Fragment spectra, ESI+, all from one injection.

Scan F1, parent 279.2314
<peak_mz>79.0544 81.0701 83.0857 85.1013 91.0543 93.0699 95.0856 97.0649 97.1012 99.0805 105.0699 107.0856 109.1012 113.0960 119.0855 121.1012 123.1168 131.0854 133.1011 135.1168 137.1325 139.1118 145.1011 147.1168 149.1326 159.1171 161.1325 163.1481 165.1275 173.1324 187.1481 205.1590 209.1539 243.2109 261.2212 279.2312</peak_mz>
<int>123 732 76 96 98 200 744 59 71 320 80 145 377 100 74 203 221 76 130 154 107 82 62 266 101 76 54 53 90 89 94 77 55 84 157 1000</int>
<annotation>"C6H7+" "C6H9+" "C6H11+" "C6H13+" "C7H7+" "C7H9+" "C7H11+" "C6H9O+" "C7H13+" "C6H11O+" "C8H9+" "C8H11+" "C8H13+" "C7H13O+" "C9H11+" "C9H13+" "C9H15+" "C10H11+" "C10H13+" "C10H15+" "C10H17+" "C9H15O+" "C11H13+" "C11H15+" "C11H17+" "" "C12H17+" "C12H19+" "C11H17O+" "" "" "C14H21O+ (loss of C4H10O)" "C13H21O2+ (loss of C5H10)" "C18H27+ (loss of 2 H2O)" "C18H29O+ (loss of H2O)" "C18H31O2+ precursor"</annotation>
Annotation: Composition C18H31O2+; not identified further. Class: Fatty Acyls. Estimated probability 1.00. Retention 266 s.

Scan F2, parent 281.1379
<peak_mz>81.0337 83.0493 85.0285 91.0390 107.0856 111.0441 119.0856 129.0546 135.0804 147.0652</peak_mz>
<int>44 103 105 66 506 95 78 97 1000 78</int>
<annotation>"C5H5O+" "C5H7O+" "C4H5O2+" "C3H7O3+" "C8H11+" "C6H7O2+" "C9H11+" "C6H9O3+" "C9H11O+" "C6H11O4+"</annotation>
Annotation: Composition C15H21O5+; not identified further. Estimated probability 0.99. Retention 267 s.
Structure candidates for C15H22O6 [M+H-H2O]+, most likely first: Cc1ccc(C2OC(CO)C(O)C(C(O)CO)O2)cc1C, p=0.09; Cc1ccc(C2OCC(O)C(C(O)C(O)CO)O2)c(C)c1, p=0.05; something else, p=0.86

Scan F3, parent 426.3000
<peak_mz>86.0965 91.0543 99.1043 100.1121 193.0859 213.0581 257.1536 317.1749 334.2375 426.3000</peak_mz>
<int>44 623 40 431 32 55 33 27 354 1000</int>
<annotation>"C5H12N+" "C7H7+" "" "C6H14N+" "C11H13O3+" "" "C17H21O2+" "" "C20H32NO3+ (loss of C7H8)" "C27H40NO3+ precursor"</annotation>
Annotation: Composition C27H40NO3+; not identified further. Estimated probability 1.00. Retention 271 s.

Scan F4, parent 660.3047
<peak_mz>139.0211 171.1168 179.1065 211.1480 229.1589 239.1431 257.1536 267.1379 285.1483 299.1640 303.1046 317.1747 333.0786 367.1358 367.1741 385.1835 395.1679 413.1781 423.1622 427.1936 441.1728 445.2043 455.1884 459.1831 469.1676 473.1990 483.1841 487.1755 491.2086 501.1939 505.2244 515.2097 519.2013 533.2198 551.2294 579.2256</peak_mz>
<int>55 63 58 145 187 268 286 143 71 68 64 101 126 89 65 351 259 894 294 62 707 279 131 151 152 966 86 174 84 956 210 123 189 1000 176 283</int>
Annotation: Unassigned. Retention 273 s.

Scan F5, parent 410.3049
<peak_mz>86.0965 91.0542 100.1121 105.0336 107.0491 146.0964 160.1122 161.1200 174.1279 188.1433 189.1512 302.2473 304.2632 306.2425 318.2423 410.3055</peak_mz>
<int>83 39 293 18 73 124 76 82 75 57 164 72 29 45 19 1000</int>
<annotation>"C5H12N+" "C7H7+" "C6H14N+" "C7H5O+" "C7H7O+" "C10H12N+" "C11H14N+" "C11H15N+•" "C12H16N+" "C13H18N+" "C13H19N+•" "C20H32NO+" "C20H34NO+" "C19H32NO2+" "C20H32NO2+ (loss of C7H8)" "C27H40NO2+ precursor"</annotation>
Annotation: Composition C27H40NO2+; not identified further. Estimated probability 0.98. Retention 274 s.

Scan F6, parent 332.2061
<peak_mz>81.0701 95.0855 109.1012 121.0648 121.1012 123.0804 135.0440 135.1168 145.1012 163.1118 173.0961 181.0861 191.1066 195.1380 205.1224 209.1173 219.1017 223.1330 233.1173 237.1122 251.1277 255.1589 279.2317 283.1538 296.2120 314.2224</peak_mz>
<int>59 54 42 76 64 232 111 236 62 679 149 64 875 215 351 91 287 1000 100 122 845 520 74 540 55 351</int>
<annotation>"C6H9+" "C7H11+" "C8H13+" "C8H9O+" "C9H13+" "C8H11O+" "C8H7O2+" "C10H15+" "C11H13+" "C11H15O+" "C12H13O+" "C10H13O3+" "" "C12H19O2+" "C13H17O2+" "" "C13H15O3+" "C13H19O3+" "C14H17O3+ (loss of C2H13NO3)" "C13H17O4+ (loss of C3H13NO2)" "C14H19O4+ (loss of C2H11NO2)" "C14H23O4+ (loss of C2H7NO2)" "" "C15H23O5+ (loss of CH7NO)" "" ""</annotation>
Annotation: Ion C16H30NO6+, likely [M+NH4]+ of C16H26O6; structure open. Estimated probability 0.98. Retention 274 s.

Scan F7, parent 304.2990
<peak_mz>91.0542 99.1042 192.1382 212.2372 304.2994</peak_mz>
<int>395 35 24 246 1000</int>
<annotation>"C7H7+" "" "" "C14H30N+ (loss of C7H8)" "C21H38N+ precursor"</annotation>
Annotation: Composition C21H38N+; not identified further. Class: Benzene and substituted derivatives. Estimated probability 1.00. Retention 286 s.

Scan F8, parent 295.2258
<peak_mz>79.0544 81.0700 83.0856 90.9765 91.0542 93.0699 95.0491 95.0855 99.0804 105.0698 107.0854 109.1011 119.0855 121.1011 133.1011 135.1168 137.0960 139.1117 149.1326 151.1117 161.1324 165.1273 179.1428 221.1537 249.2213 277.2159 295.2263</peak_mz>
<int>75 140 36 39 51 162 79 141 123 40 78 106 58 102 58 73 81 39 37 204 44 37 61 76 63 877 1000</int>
<annotation>"C6H7+" "C6H9+" "C6H11+" "" "C7H7+" "C7H9+" "C6H7O+" "C7H11+" "C6H11O+" "C8H9+" "C8H11+" "C8H13+" "C9H11+" "C9H13+" "C10H13+" "C10H15+" "C9H13O+" "C9H15O+" "C11H17+" "C10H15O+" "C12H17+" "C11H17O+" "C12H19O+" "C14H21O2+ (loss of C4H10O)" "C17H29O+ (loss of CH2O2)" "C18H29O2+ (loss of H2O)" "C18H31O3+ precursor"</annotation>
Annotation: Ion C18H31O3+, likely [M+H]+ of C18H30O3; structure open. Estimated probability 0.89. Retention 289 s.

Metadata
Sample origin: Homo sapiens
MS platform: Q Exactive
Preparation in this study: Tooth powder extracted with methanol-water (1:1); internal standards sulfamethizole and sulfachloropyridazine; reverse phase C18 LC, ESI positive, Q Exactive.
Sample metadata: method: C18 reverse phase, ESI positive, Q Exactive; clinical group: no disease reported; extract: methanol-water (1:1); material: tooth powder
Dataset: phase2 1000 teeth
